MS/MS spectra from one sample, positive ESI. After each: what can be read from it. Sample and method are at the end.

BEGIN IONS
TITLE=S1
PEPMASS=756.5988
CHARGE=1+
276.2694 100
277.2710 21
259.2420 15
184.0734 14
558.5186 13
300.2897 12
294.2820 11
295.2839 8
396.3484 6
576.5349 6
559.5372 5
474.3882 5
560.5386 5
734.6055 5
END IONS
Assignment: Ion C43H82NO9+, likely [M+H]+ of C43H81NO9; structure open. Estimated probability 0.94. RT 9.3 min.
Peaks:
  m/z 184.0734 C9H12O4+•
  m/z 259.2420 C19H31+
  m/z 276.2694 C19H34N+
  m/z 300.2897 C18H38NO2+
  m/z 396.3484 C24H46NO3+
  m/z 558.5186 C41H66+•
  m/z 560.5386 C37H70NO2+ (loss of C6H12O7)
  m/z 576.5349 C37H70NO3+ (loss of C6H12O6)

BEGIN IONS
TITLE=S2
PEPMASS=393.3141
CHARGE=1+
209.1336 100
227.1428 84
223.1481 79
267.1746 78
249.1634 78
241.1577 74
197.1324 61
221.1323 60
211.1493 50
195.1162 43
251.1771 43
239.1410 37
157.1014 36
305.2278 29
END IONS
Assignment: Best ion formula, uncertain: C28H41O+. Estimated probability 0.80. RT 7.6 min.
Peaks:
  m/z 157.1014 C12H13+
  m/z 195.1162 C15H15+ (loss of C13H26O)
  m/z 197.1324 C15H17+ (loss of C13H24O)
  m/z 209.1336 C16H17+ (loss of C12H24O)
  m/z 211.1493 C16H19+ (loss of C12H22O)
  m/z 221.1323 C17H17+ (loss of C11H24O)
  m/z 223.1481 C17H19+ (loss of C11H22O)
  m/z 227.1428 C16H19O+ (loss of C12H22)
  m/z 249.1634 C19H21+ (loss of C9H20O)
  m/z 267.1746 C19H23O+ (loss of C9H18)
  m/z 305.2278 C23H29+ (loss of C5H12O)

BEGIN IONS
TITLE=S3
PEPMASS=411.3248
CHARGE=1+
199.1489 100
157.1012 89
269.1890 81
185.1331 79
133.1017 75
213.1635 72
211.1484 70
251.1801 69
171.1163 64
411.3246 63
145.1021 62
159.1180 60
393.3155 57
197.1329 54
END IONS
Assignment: The ion is C28H43O2+. Class: Steroids and steroid derivatives. Estimated probability 0.99. RT 7.4 min.
Peaks:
  m/z 133.1017 C10H13+
  m/z 145.1021 C11H13+
  m/z 157.1012 C12H13+
  m/z 159.1180 C12H15+
  m/z 171.1163 C13H15+
  m/z 185.1331 C14H17+
  m/z 197.1329 C15H17+
  m/z 199.1489 C15H19+
  m/z 211.1484 C16H19+
  m/z 213.1635 C16H21+ (loss of C12H22O2)
  m/z 251.1801 C19H23+ (loss of C9H20O2)
  m/z 393.3155 C28H41O+ (loss of H2O)
  m/z 411.3246 C28H43O2+ precursor

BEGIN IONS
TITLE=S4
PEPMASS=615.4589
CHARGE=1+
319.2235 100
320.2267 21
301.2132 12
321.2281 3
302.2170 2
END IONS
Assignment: The ion is C36H64NaO6+. Estimated probability 0.96. RT 6.0 min.
Peaks:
  m/z 301.2132 C18H30NaO2+
  m/z 319.2235 C18H32NaO3+

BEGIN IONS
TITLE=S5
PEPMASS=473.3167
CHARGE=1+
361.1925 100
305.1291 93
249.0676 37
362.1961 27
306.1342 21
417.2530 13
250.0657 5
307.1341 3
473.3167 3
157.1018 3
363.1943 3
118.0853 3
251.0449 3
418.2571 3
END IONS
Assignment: Ion C29H46O3P+, likely [M+H]+ of C29H45O3P; structure open. Estimated probability 0.93. RT 8.5 min.
Peaks:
  m/z 249.0676 C13H14O3P+
  m/z 305.1291 C17H22O3P+ (loss of C12H24)
  m/z 361.1925 C21H30O3P+ (loss of C8H16)
  m/z 473.3167 C29H46O3P+ precursor
Possible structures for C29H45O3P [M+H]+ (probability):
  CC(C)(C)c1ccc(OP(C)(=O)Oc2ccc(C(C)(C)C)cc2C(C)(C)C)c(C(C)(C)C)c1 (25%)
  bis(2,4-ditert-butylphenyl) methyl phosphite, COP(Oc1ccc(C(C)(C)C)cc1C(C)(C)C)Oc1ccc(C(C)(C)C)cc1C(C)(C)C (14%)
  Cc1cc(C(C)(C)C)c(OP(O)Oc2ccc(C(C)(C)C)cc2C(C)(C)C)c(C(C)(C)C)c1 (11%)
  something else (50%)

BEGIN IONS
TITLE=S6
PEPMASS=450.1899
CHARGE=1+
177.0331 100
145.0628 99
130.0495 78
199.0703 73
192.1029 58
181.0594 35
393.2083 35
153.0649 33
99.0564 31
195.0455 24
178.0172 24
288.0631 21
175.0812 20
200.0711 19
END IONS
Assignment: Ion C18H32N3O8S+, likely [M+H]+ of C18H31N3O8S; structure open. Estimated probability 0.95. RT 2.9 min.
Peaks:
  m/z 99.0564 C4H7N2O+
  m/z 130.0495 C5H8NO3+
  m/z 145.0628 C8H7N3+•
  m/z 178.0172 C5H8NO4S+
  m/z 192.1029 C11H14NO2+
  m/z 195.0455 C13H7O2+

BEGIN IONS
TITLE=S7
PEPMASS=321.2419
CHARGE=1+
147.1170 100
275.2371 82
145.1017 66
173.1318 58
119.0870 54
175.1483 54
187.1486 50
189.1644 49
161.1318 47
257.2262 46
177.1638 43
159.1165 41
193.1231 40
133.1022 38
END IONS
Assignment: The ion is C20H33O3+. Estimated probability 1.00. RT 4.4 min.
Peaks:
  m/z 133.1022 C10H13+ (loss of C10H20O3)
  m/z 145.1017 C11H13+ (loss of C9H20O3)
  m/z 147.1170 C11H15+ (loss of C9H18O3)
  m/z 159.1165 C12H15+ (loss of C8H18O3)
  m/z 161.1318 C12H17+ (loss of C8H16O3)
  m/z 175.1483 C13H19+ (loss of C7H14O3)
  m/z 177.1638 C13H21+ (loss of C7H12O3)
  m/z 187.1486 C14H19+ (loss of C6H14O3)
  m/z 189.1644 C14H21+ (loss of C6H12O3)
  m/z 193.1231 C12H17O2+ (loss of C8H16O)
  m/z 257.2262 C19H29+ (loss of CH2O2 + H2O)
  m/z 275.2371 C19H31O+ (loss of CH2O2)

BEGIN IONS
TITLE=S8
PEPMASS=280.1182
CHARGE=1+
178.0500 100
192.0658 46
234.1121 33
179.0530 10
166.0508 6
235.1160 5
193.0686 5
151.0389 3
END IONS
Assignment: Ion C14H18NO5+, likely [M+H]+ of C14H17NO5; structure open. Estimated probability 1.00. RT 3.5 min.
Peaks:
  m/z 166.0508 C8H8NO3+ (loss of C6H10O2)
  m/z 178.0500 C9H8NO3+ (loss of C5H10O2)
  m/z 192.0658 C10H10NO3+ (loss of C4H8O2)
  m/z 234.1121 C13H16NO3+ (loss of CH2O2)
Possible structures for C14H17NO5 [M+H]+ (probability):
  CC(C)CC(C(=O)O)N1Cc2c(O)cc(O)cc2C1=O (in silico) (22%)
  something else (78%)

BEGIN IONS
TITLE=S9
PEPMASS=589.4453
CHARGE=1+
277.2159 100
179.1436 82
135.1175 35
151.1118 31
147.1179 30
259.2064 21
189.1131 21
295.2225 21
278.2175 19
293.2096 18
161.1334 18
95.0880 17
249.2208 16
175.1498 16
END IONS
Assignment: The ion is C36H61O6+. Estimated probability 0.99. RT 6.2 min.
Peaks:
  m/z 135.1175 C10H15+
  m/z 147.1179 C11H15+
  m/z 151.1118 C10H15O+
  m/z 161.1334 C12H17+
  m/z 179.1436 C12H19O+
  m/z 189.1131 C9H17O4+
  m/z 249.2208 C17H29O+
  m/z 259.2064 C18H27O+
  m/z 277.2159 C18H29O2+

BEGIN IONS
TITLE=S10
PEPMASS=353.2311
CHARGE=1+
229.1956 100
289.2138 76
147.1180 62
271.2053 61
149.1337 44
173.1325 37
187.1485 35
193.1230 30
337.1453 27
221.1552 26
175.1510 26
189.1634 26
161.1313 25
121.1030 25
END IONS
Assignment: Ion C20H33O5+, likely [M+H]+ of C20H32O5; structure open. Estimated probability 0.98. RT 4.7 min.
Peaks:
  m/z 147.1180 C11H15+
  m/z 149.1337 C11H17+
  m/z 173.1325 C13H17+ (loss of C7H16O5)
  m/z 187.1485 C14H19+ (loss of C6H14O5)
  m/z 189.1634 C14H21+ (loss of C6H12O5)
  m/z 193.1230 C12H17O2+ (loss of C8H16O3)
  m/z 221.1552 C14H21O2+ (loss of C6H12O3)
  m/z 229.1956 C17H25+ (loss of C3H8O5)
  m/z 271.2053 C19H27O+ (loss of CH6O4)

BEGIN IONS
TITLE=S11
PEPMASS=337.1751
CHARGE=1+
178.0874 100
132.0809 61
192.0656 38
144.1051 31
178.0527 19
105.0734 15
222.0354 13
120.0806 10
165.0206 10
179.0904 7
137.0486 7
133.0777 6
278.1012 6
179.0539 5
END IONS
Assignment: Ion C17H25N2O5+, likely [M+H]+ of C17H24N2O5; structure open. Class: Carboxylic acids and derivatives. Estimated probability 0.94. RT 2.9 min.
Peaks:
  m/z 120.0806 C8H10N+
  m/z 132.0809 C9H10N+
  m/z 178.0874 C10H12NO2+ (loss of C7H13NO3)
  m/z 192.0656 C10H10NO3+ (loss of C7H15NO2)
Possible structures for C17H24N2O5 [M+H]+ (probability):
  CC(C)CC(NC(=O)C(Cc1ccccc1)NCC(=O)O)C(=O)O (34%)
  something else (66%)

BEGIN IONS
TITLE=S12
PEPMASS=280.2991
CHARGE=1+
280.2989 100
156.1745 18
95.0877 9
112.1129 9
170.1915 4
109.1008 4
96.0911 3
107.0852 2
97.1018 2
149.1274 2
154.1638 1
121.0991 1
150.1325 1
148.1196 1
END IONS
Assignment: The ion is C19H38N+. Estimated probability 0.98. RT 5.7 min.
Peaks:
  m/z 97.1018 C7H13+ (loss of C12H25N)
  m/z 107.0852 C8H11+ (loss of C11H27N)
  m/z 109.1008 C8H13+ (loss of C11H25N)
  m/z 112.1129 C7H14N+ (loss of C12H24)
  m/z 156.1745 C10H22N+ (loss of C9H16)
  m/z 170.1915 C11H24N+ (loss of C8H14)

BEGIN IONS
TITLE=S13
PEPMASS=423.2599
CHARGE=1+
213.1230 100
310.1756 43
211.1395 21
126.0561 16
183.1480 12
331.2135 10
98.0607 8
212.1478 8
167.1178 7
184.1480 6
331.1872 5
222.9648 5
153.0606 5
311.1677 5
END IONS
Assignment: Ion C21H35N4O5+, likely [M+H]+ of C21H34N4O5; structure open. Estimated probability 0.95. RT 2.1 min.
Peaks:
  m/z 98.0607 C5H8NO+
  m/z 126.0561 C6H8NO2+
  m/z 167.1178 C9H15N2O+
  m/z 211.1395 C6H19N4O4+
  m/z 213.1230 C10H17N2O3+
  m/z 310.1756 C15H24N3O4+ (loss of C6H11NO)
  m/z 331.2135 C18H27N4O2+ (loss of C3H8O3)
Possible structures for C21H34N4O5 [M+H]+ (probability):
  CC(C)CC(N)C(=O)N1CCCC1C(=O)N1CCCC1C(=O)N1CCCC1C(=O)O (in silico) (12%)
  CCC(C)C(N)C(=O)N1CCCC1C(=O)N1CCCC1C(=O)N1CCCC1C(=O)O (in silico) (9%)
  something else (79%)

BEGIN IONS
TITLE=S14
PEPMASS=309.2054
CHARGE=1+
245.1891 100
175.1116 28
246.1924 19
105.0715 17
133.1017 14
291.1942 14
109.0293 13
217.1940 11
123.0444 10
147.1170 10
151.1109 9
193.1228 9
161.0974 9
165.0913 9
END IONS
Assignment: The ion is C18H29O4+. Estimated probability 1.00. RT 5.4 min.
Peaks:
  m/z 109.0293 C6H5O2+
  m/z 123.0444 C7H7O2+ (loss of C11H22O2)
  m/z 133.1017 C10H13+ (loss of C8H16O4)
  m/z 147.1170 C11H15+ (loss of C7H14O4)
  m/z 161.0974 C11H13O+ (loss of C7H16O3)
  m/z 165.0913 C10H13O2+ (loss of C8H16O2)
  m/z 175.1116 C12H15O+ (loss of C6H14O3)
  m/z 193.1228 C12H17O2+ (loss of C6H12O2)
  m/z 245.1891 C17H25O+ (loss of CH2O2 + H2O)

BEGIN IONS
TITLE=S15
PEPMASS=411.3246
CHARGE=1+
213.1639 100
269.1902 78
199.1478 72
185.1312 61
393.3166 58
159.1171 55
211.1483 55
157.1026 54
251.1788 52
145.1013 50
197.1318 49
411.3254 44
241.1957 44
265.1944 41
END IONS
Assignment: The ion is C28H43O2+. Estimated probability 0.99. RT 7.4 min.
Peaks:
  m/z 145.1013 C11H13+
  m/z 159.1171 C12H15+
  m/z 197.1318 C15H17+
  m/z 199.1478 C15H19+
  m/z 211.1483 C16H19+
  m/z 213.1639 C16H21+ (loss of C12H22O2)
  m/z 241.1957 C18H25+ (loss of C10H18O2)
  m/z 251.1788 C19H23+ (loss of C9H20O2)
  m/z 265.1944 C20H25+ (loss of C8H18O2)
  m/z 269.1902 C19H25O+ (loss of C9H18O)
  m/z 393.3166 C28H41O+ (loss of H2O)
  m/z 411.3254 C28H43O2+ precursor

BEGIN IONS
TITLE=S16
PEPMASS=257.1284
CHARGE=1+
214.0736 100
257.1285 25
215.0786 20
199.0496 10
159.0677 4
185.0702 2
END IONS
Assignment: The ion is C15H17N2O2+. Estimated probability 1.00. RT 3.0 min.
Peaks:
  m/z 199.0496 C11H7N2O2+ (loss of C4H10)
  m/z 214.0736 C12H10N2O2+•
  m/z 257.1285 C15H17N2O2+ precursor

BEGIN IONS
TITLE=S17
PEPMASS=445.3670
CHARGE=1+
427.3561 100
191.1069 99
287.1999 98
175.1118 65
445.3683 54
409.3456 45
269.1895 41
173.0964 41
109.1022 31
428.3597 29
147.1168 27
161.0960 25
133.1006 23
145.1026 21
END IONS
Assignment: The ion is C29H49O3+. Estimated probability 1.00. RT 6.6 min.
Peaks:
  m/z 109.1022 C8H13+
  m/z 133.1006 C10H13+
  m/z 147.1168 C11H15+
  m/z 161.0960 C11H13O+
  m/z 173.0964 C12H13O+
  m/z 175.1118 C12H15O+
  m/z 191.1069 C12H15O2+
  m/z 287.1999 C19H27O2+ (loss of C10H22O)
  m/z 409.3456 C29H45O+ (loss of 2 H2O)
  m/z 427.3561 C29H47O2+ (loss of H2O)
  m/z 445.3683 C29H49O3+ precursor

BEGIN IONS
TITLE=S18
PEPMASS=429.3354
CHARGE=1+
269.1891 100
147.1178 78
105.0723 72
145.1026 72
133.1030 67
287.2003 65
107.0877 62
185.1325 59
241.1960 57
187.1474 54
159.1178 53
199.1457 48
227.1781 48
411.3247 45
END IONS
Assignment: The ion is C28H45O3+. Estimated probability 0.99. RT 7.8 min.
Peaks:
  m/z 147.1178 C11H15+
  m/z 159.1178 C12H15+
  m/z 185.1325 C14H17+
  m/z 241.1960 C18H25+ (loss of C10H20O3)
  m/z 269.1891 C19H25O+ (loss of C9H20O2)
  m/z 287.2003 C19H27O2+ (loss of C9H18O)
  m/z 411.3247 C28H43O2+ (loss of H2O)
Possible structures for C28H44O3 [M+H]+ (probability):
  Ergosterol peroxide, CC(C)C(C)C=CC(C)C1CCC2C1(C)CCC1C23C=CC2(CC(O)CCC12C)OO3 (12%)
  something else (88%)

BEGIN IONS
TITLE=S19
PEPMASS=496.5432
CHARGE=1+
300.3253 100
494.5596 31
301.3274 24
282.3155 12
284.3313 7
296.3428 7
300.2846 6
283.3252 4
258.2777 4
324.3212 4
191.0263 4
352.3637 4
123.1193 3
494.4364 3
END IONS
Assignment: The ion is C33H70NO+. Estimated probability 1.00. RT 11.9 min.
Peaks:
  m/z 282.3155 C19H40N+
  m/z 284.3313 C19H42N+
  m/z 300.3253 C19H42NO+ (loss of C14H28)

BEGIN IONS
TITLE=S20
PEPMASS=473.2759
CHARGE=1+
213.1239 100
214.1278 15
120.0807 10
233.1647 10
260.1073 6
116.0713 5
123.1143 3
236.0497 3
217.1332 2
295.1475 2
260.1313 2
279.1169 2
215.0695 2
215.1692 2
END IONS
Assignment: The ion is C25H37N4O5+. Class: Polypeptides. Estimated probability 0.98. RT 3.0 min.
Peaks:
  m/z 116.0713 C5H10NO2+
  m/z 120.0807 C8H10N+
  m/z 213.1239 C10H17N2O3+
  m/z 233.1647 C14H21N2O+
  m/z 260.1073 C18H14NO+

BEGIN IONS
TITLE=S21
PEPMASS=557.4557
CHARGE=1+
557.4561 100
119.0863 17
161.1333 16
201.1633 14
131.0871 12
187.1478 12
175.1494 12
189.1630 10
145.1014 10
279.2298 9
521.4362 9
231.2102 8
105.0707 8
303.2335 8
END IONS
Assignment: The ion is C36H61O4+. Estimated probability 0.98. RT 6.1 min.
Peaks:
  m/z 105.0707 C8H9+
  m/z 119.0863 C9H11+
  m/z 145.1014 C11H13+
  m/z 161.1333 C12H17+
  m/z 175.1494 C13H19+
  m/z 187.1478 C14H19+
  m/z 201.1633 C15H21+
  m/z 231.2102 C17H27+
  m/z 303.2335 C20H31O2+
  m/z 521.4362 C36H57O2+ (loss of 2 H2O)
  m/z 557.4561 C36H61O4+ precursor

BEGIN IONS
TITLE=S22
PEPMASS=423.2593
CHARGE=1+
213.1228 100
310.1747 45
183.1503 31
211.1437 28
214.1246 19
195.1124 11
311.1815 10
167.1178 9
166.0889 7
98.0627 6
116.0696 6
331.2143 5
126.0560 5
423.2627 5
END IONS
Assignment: Ion C21H35N4O5+, likely [M+H]+ of C21H34N4O5; structure open. Class: Polypeptides. Estimated probability 0.96. RT 2.2 min.
Peaks:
  m/z 126.0560 C6H8NO2+
  m/z 167.1178 C9H15N2O+
  m/z 183.1503 C10H19N2O+
  m/z 195.1124 C10H15N2O2+
  m/z 211.1437 C11H19N2O2+
  m/z 213.1228 C10H17N2O3+
  m/z 331.2143 C18H27N4O2+ (loss of C3H8O3)
  m/z 423.2627 C21H35N4O5+ precursor
Possible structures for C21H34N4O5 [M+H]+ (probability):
  CC(C)CC(N)C(=O)N1CCCC1C(=O)N1CCCC1C(=O)N1CCCC1C(=O)O (in silico) (10%)
  CCC(C)C(N)C(=O)N1CCCC1C(=O)N1CCCC1C(=O)N1CCCC1C(=O)O (in silico) (9%)
  something else (81%)

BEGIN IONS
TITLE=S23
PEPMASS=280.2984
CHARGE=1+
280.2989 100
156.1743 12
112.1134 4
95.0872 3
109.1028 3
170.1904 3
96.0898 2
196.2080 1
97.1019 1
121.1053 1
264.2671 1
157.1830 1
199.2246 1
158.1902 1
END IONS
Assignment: The ion is C19H38N+. Estimated probability 0.98. RT 5.7 min.
Peaks:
  m/z 97.1019 C7H13+ (loss of C12H25N)
  m/z 156.1743 C10H22N+ (loss of C9H16)
  m/z 158.1902 C10H24N+ (loss of C9H14)
  m/z 170.1904 C11H24N+ (loss of C8H14)
  m/z 280.2989 C19H38N+ precursor

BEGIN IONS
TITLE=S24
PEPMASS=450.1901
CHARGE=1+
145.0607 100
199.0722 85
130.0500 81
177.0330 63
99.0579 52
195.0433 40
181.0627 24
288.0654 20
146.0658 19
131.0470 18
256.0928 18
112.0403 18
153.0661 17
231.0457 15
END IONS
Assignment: Ion C18H32N3O8S+, likely [M+H]+ of C18H31N3O8S; structure open. Class: Carboxylic acids and derivatives. Estimated probability 0.97. RT 2.9 min.
Peaks:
  m/z 112.0403 C5H6NO2+
  m/z 130.0500 C5H8NO3+
  m/z 145.0607 C5H9N2O3+
  m/z 153.0661 C7H9N2O2+
  m/z 195.0433 C5H11N2O4S+
  m/z 199.0722 C8H11N2O4+
  m/z 256.0928 C10H14N3O5+ (loss of C8H18O3S)
  m/z 288.0654 C10H14N3O5S+ (loss of C8H18O3)

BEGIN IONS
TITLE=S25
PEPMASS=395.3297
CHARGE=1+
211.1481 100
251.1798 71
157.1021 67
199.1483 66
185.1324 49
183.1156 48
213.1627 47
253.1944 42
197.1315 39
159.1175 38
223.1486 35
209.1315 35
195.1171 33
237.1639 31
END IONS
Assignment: The ion is C28H43O+. Estimated probability 1.00. RT 7.2 min.
Peaks:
  m/z 157.1021 C12H13+
  m/z 159.1175 C12H15+
  m/z 185.1324 C14H17+
  m/z 195.1171 C15H15+
  m/z 199.1483 C15H19+ (loss of C13H24O)
  m/z 211.1481 C16H19+ (loss of C12H24O)
  m/z 223.1486 C17H19+ (loss of C11H24O)
  m/z 237.1639 C18H21+ (loss of C10H22O)
  m/z 251.1798 C19H23+ (loss of C9H20O)
  m/z 253.1944 C19H25+ (loss of C9H18O)

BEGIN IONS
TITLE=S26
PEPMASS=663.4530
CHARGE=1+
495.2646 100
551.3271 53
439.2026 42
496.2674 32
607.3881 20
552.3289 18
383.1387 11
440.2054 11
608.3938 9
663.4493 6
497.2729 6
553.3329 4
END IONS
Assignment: Putatively Tris(2,4-di-tert-butylphenyl)phosphate (C42H63O4P, [M+H]+): CC(C)(C)c1ccc(OP(=O)(Oc2ccc(C(C)(C)C)cc2C(C)(C)C)Oc2ccc(C(C)(C)C)cc2C(C)(C)C)c(C(C)(C)C)c1. RT 10.3 min.
Peaks:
  m/z 439.2026 C26H32O4P+
  m/z 495.2646 C30H40O4P+ (loss of C12H24)
  m/z 551.3271 C34H48O4P+ (loss of C8H16)
  m/z 663.4493 C42H64O4P+ precursor

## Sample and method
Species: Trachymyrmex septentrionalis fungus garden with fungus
Instrument: maXis
Study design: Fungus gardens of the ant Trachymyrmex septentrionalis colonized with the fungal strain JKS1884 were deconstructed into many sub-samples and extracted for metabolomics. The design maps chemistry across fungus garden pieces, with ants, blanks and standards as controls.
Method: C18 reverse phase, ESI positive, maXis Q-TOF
Extract: dichloromethane-methanol 2:1
Material: fungus garden
Strain: JKS1884
Title: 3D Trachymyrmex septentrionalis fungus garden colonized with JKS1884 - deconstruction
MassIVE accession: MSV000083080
